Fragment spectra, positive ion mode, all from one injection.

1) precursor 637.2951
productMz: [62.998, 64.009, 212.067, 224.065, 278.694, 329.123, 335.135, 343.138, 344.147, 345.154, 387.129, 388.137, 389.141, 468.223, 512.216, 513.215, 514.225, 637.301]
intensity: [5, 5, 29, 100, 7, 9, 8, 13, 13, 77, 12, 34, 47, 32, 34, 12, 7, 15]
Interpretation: No annotation. RT = 3.8 min

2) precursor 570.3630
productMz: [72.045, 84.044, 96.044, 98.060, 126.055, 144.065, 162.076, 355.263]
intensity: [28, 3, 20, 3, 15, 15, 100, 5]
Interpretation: Likely formula C30H51NO9 ([M+H]+, ion C30H52NO9+). Likely class: Steroids and steroid derivatives. (p = 0.96). RT = 4.0 min.
Peak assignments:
- 162.076 C6H12NO4+
- 144.065 C6H10NO3+
- 126.055 C6H8NO2+
- 96.044 C5H6NO+
- 72.045 C3H6NO+

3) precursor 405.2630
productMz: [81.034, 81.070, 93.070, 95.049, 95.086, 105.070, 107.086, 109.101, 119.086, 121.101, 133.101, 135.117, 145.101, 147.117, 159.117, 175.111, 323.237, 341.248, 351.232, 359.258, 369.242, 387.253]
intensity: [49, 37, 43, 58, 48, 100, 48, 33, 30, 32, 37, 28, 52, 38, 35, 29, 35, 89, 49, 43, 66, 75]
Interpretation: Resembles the [M+H-H2O]+ spectrum of cholic acid (CC(CCC(=O)O)C1CCC2C3C(O)CC4CC(O)CCC4(C)C3CC(O)C12C, m/z 391.2843); the precursor differs by +O -H2. Ion formula C24H37O5+. The link is tentative. RT = 4.8 min.
Peak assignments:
- 387.253 C24H35O4+ loss of H2O
- 369.242 C24H33O3+ loss of 2 H2O
- 351.232 C24H31O2+ loss of 3 H2O
- 323.237 C23H31O+ loss of CH6O4
- 175.111 C12H15O+
- 159.117 C12H15+
- 147.117 C11H15+
- 145.101 C11H13+
- 135.117 C10H15+
- 133.101 C10H13+
- 121.101 C9H13+
- 119.086 C9H11+
- 109.101 C8H13+
- 107.086 C8H11+
- 105.070 C8H9+
- 95.086 C7H11+
- 95.049 C6H7O+
- 93.070 C7H9+
- 81.070 C6H9+
- 81.034 C5H5O+

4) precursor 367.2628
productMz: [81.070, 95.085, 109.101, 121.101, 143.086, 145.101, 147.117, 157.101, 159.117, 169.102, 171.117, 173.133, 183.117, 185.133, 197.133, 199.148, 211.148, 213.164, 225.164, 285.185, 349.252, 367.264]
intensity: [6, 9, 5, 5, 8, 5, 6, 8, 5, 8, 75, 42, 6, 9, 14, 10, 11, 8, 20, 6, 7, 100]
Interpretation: Ion formula C25H35O2+; adduct and structure open. (p = 0.99). RT = 4.9 min.
Peak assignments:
- 367.264 C25H35O2+ precursor
- 349.252 C25H33O+ loss of H2O
- 285.185 C19H25O2+ loss of C6H10
- 225.164 C17H21+
- 213.164 C16H21+
- 211.148 C16H19+
- 199.148 C15H19+
- 197.133 C15H17+
- 185.133 C14H17+
- 183.117 C14H15+
- 173.133 C13H17+
- 171.117 C13H15+
- 169.102 C13H13+
- 159.117 C12H15+
- 157.101 C12H13+
- 147.117 C11H15+
- 145.101 C11H13+
- 143.086 C11H11+
- 121.101 C9H13+
- 109.101 C8H13+
- 95.085 C7H11+
- 81.070 C6H9+

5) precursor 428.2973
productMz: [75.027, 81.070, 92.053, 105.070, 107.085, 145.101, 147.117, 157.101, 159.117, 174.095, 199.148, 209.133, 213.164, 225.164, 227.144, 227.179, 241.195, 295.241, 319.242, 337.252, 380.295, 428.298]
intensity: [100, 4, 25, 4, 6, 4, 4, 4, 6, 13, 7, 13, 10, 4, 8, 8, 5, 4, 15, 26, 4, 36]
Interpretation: Best ion formula, uncertain: C27H42NOS+. (p = 0.51). RT = 5.1 min.
Peak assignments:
- 428.298 C27H42NOS+ precursor
- 380.295 C26H38NO+ loss of CH4S
- 337.252 C24H33O+ loss of C3H9NS
- 319.242 C24H31+
- 295.241 C22H31+
- 241.195 C18H25+
- 227.179 C17H23+
- 227.144 C16H19O+
- 213.164 C16H21+
- 209.133 C16H17+
- 199.148 C15H19+
- 174.095 C8H16NOS+
- 159.117 C12H15+
- 157.101 C12H13+
- 147.117 C11H15+
- 107.085 C8H11+
- 105.070 C8H9+
- 92.053 C3H10NS+
- 75.027 C3H7S+

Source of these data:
Species: Rattus norvegicus
MS platform: Q Exactive
Preparation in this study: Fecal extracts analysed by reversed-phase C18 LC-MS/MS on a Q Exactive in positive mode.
Sample: material: feces; treatment: control diet
Title: ONR Primary - Rat - fecal
Keywords: ONR, Stool, metabolomics, sleep, GNPS
